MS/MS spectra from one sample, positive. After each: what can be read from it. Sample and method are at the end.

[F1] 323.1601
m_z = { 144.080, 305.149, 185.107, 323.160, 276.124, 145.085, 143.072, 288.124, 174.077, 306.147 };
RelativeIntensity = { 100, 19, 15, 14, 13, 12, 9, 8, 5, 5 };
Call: Ion C16H23N2O5+, likely [M+H]+ of C16H22N2O5; structure open. Eluted at 158 s.
Assigned peaks: m/z 305.149 C16H21N2O4+ (H2O lost); m/z 185.107 C12H13N2+; m/z 144.080 C10H10N+
Structure candidates for C16H22N2O5 [M+H]+, most likely first: OCC1OC(O)C(NCCc2c[nH]c3ccccc23)C(O)C1O (in silico), p=9%; O=CC(NCCc1c[nH]c2ccccc12)C(O)C(O)C(O)CO (in silico), p=3%; OCC1OC(NCCc2c[nH]c3ccccc23)C(O)C(O)C1O (in silico), p=3%; not listed, p=85%

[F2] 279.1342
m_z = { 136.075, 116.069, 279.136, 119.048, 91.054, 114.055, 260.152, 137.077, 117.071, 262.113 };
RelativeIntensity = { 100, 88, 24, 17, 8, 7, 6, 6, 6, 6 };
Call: [M+H]+ of C14H18N2O4. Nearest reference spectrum tyrosyl-proline, O=C(C(N)Cc1ccc(O)cc1)N1CCCC1C(=O)O; the fit is partial, so an isomer is as likely. Eluted at 153 s.
Assigned peaks: m/z 279.136 precursor; m/z 136.075 C8H10NO+; m/z 119.048 C8H7O+; m/z 116.069 C5H10NO2+; m/z 114.055 C5H8NO2+; m/z 91.054 C7H7+

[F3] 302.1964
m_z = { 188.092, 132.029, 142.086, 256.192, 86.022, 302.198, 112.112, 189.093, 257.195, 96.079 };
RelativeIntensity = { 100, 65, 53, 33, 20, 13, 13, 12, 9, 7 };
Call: Ion C15H28NO5+, likely [M+H]+ of C15H27NO5; structure open. Eluted at 176 s.
Assigned peaks: m/z 302.198 precursor; m/z 188.092 C8H14NO4+; m/z 142.086 C7H12NO2+; m/z 132.029 C4H6NO4+; m/z 112.112 C7H14N+; m/z 96.079 C6H10N+

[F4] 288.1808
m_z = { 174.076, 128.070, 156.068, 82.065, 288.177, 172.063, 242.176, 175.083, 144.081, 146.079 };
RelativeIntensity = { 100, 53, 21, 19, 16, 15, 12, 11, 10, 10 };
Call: Ion C14H26NO5+, likely [M+H]+ of C14H25NO5; structure open. Likely class: Carboxylic acids and derivatives. Eluted at 172 s.
Assigned peaks: m/z 288.177 precursor; m/z 174.076 C7H12NO4+; m/z 144.081 C10H10N+; m/z 128.070 C6H10NO2+; m/z 82.065 C5H8N+

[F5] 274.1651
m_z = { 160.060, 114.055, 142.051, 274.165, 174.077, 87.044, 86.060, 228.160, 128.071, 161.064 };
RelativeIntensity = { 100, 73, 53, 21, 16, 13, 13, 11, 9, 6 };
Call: Ion C13H24NO5+, likely [M+H]+ of C13H23NO5; structure open. Eluted at 169 s.
Assigned peaks: m/z 274.165 precursor; m/z 228.160 C12H22NO3+ (CH2O2 lost); m/z 160.060 C6H10NO4+; m/z 128.071 C6H10NO2+; m/z 114.055 C5H8NO2+; m/z 87.044 C4H7O2+; m/z 86.060 C4H8NO+
Structure candidates for C13H23NO5 [M+H]+, most likely first: CCCCCC(=O)CC(NCCCC(=O)O)C(=O)O (in silico), p=21%; not listed, p=79%

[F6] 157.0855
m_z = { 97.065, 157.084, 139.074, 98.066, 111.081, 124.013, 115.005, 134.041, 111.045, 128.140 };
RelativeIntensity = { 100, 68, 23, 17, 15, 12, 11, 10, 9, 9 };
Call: Ion formula C8H13O3+; adduct and structure open. Eluted at 154 s.
Assigned peaks: m/z 157.084 precursor; m/z 139.074 C8H11O2+ (H2O lost); m/z 111.081 C7H11O+ (CH2O2 lost); m/z 97.065 C6H9O+ (C2H4O2 lost)

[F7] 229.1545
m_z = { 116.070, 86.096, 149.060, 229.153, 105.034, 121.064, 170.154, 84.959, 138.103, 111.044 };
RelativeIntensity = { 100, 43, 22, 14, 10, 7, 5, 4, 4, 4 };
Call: Ion C11H21N2O3+, likely [M+H]+ of C11H20N2O3; structure open. Eluted at 154 s.
Assigned peaks: m/z 229.153 precursor; m/z 170.154 C10H20NO+ (CHNO2 lost); m/z 121.064 C8H9O+; m/z 116.070 C5H10NO2+; m/z 105.034 C7H5O+; m/z 86.096 C5H12N+
Structure candidates for C11H20N2O3 [M+H]+, most likely first: H-Ile-Pro-OH, CCC(C)C(N)C(=O)N1CCCC1C(=O)O, p=14%; Leucylproline, CC(C)CC(N)C(=O)N1CCCC1C(=O)O, p=7%; not listed, p=79%

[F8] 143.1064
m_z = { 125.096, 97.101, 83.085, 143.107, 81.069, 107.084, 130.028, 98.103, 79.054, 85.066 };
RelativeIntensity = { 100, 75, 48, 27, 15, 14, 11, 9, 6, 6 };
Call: Ion C8H15O2+, likely [M+H]+ of C8H14O2; structure open. Likely class: Lactones. Eluted at 173 s.
Assigned peaks: m/z 143.107 precursor; m/z 125.096 C8H13O+ (H2O lost); m/z 97.101 C7H13+ (CH2O2 lost); m/z 83.085 C6H11+ (C2H4O2 lost); m/z 81.069 C6H9+ (C2H6O2 lost); m/z 79.054 C6H7+ (C2H8O2 lost)
Structure candidates for C8H14O2 [M+H]+, most likely first: CCCC1CCCC(=O)O1, p=38%; gamma-Octanolactone, CCCCC1CCC(=O)O1, p=12%; not listed, p=50%

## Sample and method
Organism or sample type: Homo sapiens
Instrument: maXis
Study design: Longitudinal fecal metabolomics of human infant stool samples collected at about months of age. The design is observational, with sample groups such as delivery mode (C-section or vaginal) and recent antibiotic use.
Preparation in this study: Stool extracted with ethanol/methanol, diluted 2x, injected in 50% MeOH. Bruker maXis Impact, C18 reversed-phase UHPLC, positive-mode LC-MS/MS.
Clinical group: born by C-section
Treatment: antibiotic use within <6 months
Extract: 90% EtOH
Material: stool
Dataset: CMI - UVA Fecal Metabolomics Longitudinal Dataset
Accession: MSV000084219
